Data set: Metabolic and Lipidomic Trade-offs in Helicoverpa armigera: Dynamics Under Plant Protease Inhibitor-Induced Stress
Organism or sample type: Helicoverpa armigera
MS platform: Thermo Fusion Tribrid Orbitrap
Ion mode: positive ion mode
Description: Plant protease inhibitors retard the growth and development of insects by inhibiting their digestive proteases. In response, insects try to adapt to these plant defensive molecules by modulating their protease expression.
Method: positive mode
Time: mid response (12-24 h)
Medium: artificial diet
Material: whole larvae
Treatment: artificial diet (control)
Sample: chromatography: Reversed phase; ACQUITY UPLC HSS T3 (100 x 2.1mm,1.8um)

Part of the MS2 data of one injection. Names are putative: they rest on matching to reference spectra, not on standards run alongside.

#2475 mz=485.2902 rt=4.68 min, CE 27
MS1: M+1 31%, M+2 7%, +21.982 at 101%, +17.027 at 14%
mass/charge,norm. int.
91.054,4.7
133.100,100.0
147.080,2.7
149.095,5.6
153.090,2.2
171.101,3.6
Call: Level 3: C29H40O6 | [M+H]+ | CCCc1ccc(C2OC(C(O)CO)C3OC(c4ccc(CCC)cc4)OC(CCC)C3O2)cc1 or isomer.
Assigned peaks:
  153.090 C9H13O2+
  149.095 C10H13O+
  147.080 C10H11O+
  133.100 C10H13+
  91.054 C7H7+

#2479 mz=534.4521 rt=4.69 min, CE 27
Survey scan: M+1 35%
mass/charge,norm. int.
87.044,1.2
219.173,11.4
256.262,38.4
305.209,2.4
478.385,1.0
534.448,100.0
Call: Best ion formula, uncertain: C33H60NO4+. Class: Fatty Acyls. (p = 0.86).
Assigned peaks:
  534.448 C33H60NO4+ (precursor)
  305.209 C19H29O3+
  256.262 C16H34NO+
  219.173 C15H23O+

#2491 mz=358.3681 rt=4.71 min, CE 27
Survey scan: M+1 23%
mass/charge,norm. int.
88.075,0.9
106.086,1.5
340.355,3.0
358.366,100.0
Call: Ion formula C22H48NO2+; adduct and structure open. (p = 1.00).
Assigned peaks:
  358.366 C22H48NO2+ (precursor)
  340.355 C22H46NO+ loss of H2O

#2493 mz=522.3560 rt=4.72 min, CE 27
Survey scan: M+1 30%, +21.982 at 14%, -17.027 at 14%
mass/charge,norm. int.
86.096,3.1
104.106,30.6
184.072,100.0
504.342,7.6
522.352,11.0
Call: lysophosphatidylcholine; LPC 18:1; C26H52NO7P; [M+H]+. Double-bond position and branching are not determined.
Assigned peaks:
  522.352 C26H53NO7P+ (precursor)
  504.342 C26H51NO6P+ loss of H2O
  184.072 C5H15NO4P+
  104.106 C5H14NO+

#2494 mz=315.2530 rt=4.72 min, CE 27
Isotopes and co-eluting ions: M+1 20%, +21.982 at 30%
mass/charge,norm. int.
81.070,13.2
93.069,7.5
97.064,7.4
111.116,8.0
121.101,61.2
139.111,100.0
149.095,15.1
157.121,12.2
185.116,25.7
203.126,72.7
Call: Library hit: Dibutyl sebacate; C18H34O4; [M+H]+; CCCCOC(=O)CCCCCCCCC(=O)OCCCC. No standard was run, so an isomer is possible. Class: Lipids and lipid-like molecules > Fatty Acyls.
Assigned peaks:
  203.126 C10H19O4+ loss of C8H16
  185.116 C10H17O3+ loss of C8H18O
  157.121 C9H17O2+ loss of C9H18O2
  149.095 C10H13O+ loss of C8H22O3
  139.111 C9H15O+ loss of C9H20O3
  121.101 C9H13+ loss of C9H22O4
  111.116 C8H15+
  97.064 C6H9O+
  93.069 C7H9+
  81.070 C6H9+

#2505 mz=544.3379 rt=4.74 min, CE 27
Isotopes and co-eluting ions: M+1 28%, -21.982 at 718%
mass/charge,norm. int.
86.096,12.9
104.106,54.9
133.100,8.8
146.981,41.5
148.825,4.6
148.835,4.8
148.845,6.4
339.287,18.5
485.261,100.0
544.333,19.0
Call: C26H52NO7P, seen as [M+Na]+: LPC 18:1.
Assigned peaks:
  544.333 C26H52NNaO7P+ (precursor)
  485.261 C23H43NaO7P+ loss of C3H9N
  146.981 C2H5NaO4P+
  104.106 C5H14NO+
  86.096 C5H12N+

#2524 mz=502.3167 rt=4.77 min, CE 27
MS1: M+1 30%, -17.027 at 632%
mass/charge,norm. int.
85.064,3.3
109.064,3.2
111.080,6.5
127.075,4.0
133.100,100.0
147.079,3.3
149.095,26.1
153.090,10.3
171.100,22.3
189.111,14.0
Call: Level 3: C29H40O6 | [M+NH4]+ | CCCc1ccc(C2OC(C(O)CO)C3OC(c4ccc(CCC)cc4)OC(CCC)C3O2)cc1 or isomer. (Benzene and substituted derivatives).
Assigned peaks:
  189.111 C9H17O4+
  171.100 C9H15O3+
  153.090 C9H13O2+
  149.095 C10H13O+
  147.079 C10H11O+
  133.100 C10H13+
  109.064 C7H9O+
  85.064 C5H9O+

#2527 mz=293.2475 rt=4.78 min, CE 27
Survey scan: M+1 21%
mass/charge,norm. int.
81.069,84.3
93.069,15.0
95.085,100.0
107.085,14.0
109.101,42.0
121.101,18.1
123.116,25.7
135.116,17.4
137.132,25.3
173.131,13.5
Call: C19H33O2+; most likely C19H32O2 as [M+H]+. No structure assigned. Class: Fatty Acyls. (p = 0.93).
Assigned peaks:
  137.132 C10H17+ loss of C9H16O2
  135.116 C10H15+ loss of C9H18O2
  123.116 C9H15+ loss of C10H18O2
  121.101 C9H13+ loss of C10H20O2
  109.101 C8H13+ loss of C11H20O2
  107.085 C8H11+ loss of C11H22O2
  95.085 C7H11+ loss of C12H22O2
  93.069 C7H9+
  81.069 C6H9+

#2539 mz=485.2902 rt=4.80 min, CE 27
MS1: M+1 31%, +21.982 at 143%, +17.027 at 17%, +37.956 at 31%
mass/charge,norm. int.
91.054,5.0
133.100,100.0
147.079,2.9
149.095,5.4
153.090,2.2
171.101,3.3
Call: Level 3: C29H40O6 | [M+H]+ | CCCc1ccc(C2OC(C(O)CO)C3OC(c4ccc(CCC)cc4)OC(CCC)C3O2)cc1 or isomer. Belongs to Benzenoids > Benzene and substituted derivatives.
Assigned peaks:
  153.090 C9H13O2+
  149.095 C10H13O+
  147.079 C10H11O+
  133.100 C10H13+
  91.054 C7H7+

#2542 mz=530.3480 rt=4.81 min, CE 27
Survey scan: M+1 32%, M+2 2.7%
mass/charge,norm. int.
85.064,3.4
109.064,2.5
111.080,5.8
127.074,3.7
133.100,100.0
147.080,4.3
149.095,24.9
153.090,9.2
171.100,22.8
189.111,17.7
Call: Ion formula C31H48NO6+; adduct and structure open. Class: Benzene and substituted derivatives. (p = 0.97).
Assigned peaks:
  189.111 C9H17O4+
  171.100 C9H15O3+
  153.090 C9H13O2+
  149.095 C10H13O+
  147.080 C10H11O+
  133.100 C10H13+
  111.080 C7H11O+

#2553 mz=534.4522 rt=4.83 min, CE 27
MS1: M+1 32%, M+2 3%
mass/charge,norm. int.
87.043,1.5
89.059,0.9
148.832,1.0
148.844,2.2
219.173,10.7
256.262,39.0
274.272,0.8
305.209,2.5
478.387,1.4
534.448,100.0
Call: Best ion formula, uncertain: C33H60NO4+. (p = 0.52).
Assigned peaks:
  534.448 C33H60NO4+ (precursor)
  305.209 C19H29O3+
  256.262 C16H34NO+
  219.173 C15H23O+

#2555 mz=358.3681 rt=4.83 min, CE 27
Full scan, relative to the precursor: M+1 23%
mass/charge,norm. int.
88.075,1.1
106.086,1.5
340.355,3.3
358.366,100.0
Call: Ion formula C22H48NO2+; adduct and structure open. (p = 1.00).
Assigned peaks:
  358.366 C22H48NO2+ (precursor)
  340.355 C22H46NO+ loss of H2O

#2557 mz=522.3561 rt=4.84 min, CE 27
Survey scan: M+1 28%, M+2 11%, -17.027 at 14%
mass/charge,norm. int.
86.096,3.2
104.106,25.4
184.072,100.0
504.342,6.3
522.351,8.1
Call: [M+H]+ of LPC 18:1, C26H52NO7P (rule-based lipid annotation). Double-bond position and branching are not determined.
Assigned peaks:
  522.351 C26H53NO7P+ (precursor)
  504.342 C26H51NO6P+ loss of H2O
  184.072 C5H15NO4P+
  104.106 C5H14NO+

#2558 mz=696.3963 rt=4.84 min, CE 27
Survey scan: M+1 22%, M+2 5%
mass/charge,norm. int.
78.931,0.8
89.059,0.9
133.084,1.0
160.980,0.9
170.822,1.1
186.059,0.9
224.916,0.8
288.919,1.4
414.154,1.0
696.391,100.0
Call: Not annotated.

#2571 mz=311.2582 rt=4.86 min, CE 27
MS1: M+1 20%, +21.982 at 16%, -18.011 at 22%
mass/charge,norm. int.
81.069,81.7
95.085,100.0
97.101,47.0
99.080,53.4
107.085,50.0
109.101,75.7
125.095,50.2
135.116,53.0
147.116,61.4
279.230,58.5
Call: Level 3: related to FA 18:2;O, with +CH2 (+14.0157 Da). Likely C19H34O3, observed as [M+H]+. Reads as one more CH2 (methylated form or homolog). Treat the relationship as a lead only.
Assigned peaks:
  279.230 C18H31O2+ loss of CH4O
  147.116 C11H15+ loss of C8H20O3
  135.116 C10H15+ loss of C9H20O3
  125.095 C8H13O+ loss of C11H22O2
  109.101 C8H13+
  107.085 C8H11+
  99.080 C6H11O+
  97.101 C7H13+
  95.085 C7H11+
  81.069 C6H9+

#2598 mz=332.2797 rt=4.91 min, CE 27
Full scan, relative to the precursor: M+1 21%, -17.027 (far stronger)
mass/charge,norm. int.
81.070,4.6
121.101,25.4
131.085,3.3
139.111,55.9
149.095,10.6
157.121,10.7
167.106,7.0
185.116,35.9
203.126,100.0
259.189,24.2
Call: Ion formula C18H38NO4+; adduct and structure open. Class: Fatty Acyls. (p = 1.00).
Assigned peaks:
  259.189 C14H27O4+ loss of C4H11N
  203.126 C10H19O4+ loss of C8H19N
  167.106 C10H15O2+ loss of C8H23NO2
  157.121 C9H17O2+ loss of C9H21NO2
  149.095 C10H13O+ loss of C8H25NO3
  139.111 C9H15O+ loss of C9H23NO3
  121.101 C9H13+
  81.070 C6H9+

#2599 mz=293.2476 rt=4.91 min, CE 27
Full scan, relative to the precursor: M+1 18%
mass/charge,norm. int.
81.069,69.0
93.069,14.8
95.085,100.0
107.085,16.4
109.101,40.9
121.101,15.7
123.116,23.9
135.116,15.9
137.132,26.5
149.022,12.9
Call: C19H33O2+; most likely C19H32O2 as [M+H]+. No structure assigned. Class: Fatty Acyls. (p = 0.93).
Assigned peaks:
  137.132 C10H17+ loss of C9H16O2
  135.116 C10H15+ loss of C9H18O2
  123.116 C9H15+ loss of C10H18O2
  121.101 C9H13+ loss of C10H20O2
  109.101 C8H13+ loss of C11H20O2
  107.085 C8H11+ loss of C11H22O2
  95.085 C7H11+ loss of C12H22O2
  93.069 C7H9+
  81.069 C6H9+

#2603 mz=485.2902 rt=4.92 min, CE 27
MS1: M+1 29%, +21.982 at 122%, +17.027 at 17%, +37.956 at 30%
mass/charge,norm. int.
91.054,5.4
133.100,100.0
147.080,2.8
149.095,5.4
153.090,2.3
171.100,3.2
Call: Level 3: C29H40O6 | [M+H]+ | CCCc1ccc(C2OC(C(O)CO)C3OC(c4ccc(CCC)cc4)OC(CCC)C3O2)cc1 or isomer. (Benzene and substituted derivatives).
Assigned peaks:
  153.090 C9H13O2+
  149.095 C10H13O+
  147.080 C10H11O+
  133.100 C10H13+
  91.054 C7H7+

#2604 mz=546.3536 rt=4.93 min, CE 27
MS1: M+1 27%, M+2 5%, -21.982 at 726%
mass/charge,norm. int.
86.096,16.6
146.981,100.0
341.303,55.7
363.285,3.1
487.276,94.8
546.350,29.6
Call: Ion formula C26H54NNaO7P+; adduct and structure open. Class: Glycerophospholipids. (p = 1.00).
Assigned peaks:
  546.350 C26H54NNaO7P+ (precursor)
  487.276 C23H45NaO7P+ loss of C3H9N
  341.303 C21H41O3+
  146.981 C2H5NaO4P+
  86.096 C5H12N+

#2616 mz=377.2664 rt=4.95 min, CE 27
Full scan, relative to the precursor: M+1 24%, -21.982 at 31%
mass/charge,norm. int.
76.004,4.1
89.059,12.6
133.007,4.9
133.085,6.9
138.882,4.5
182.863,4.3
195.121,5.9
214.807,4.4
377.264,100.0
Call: No confident match or formula.
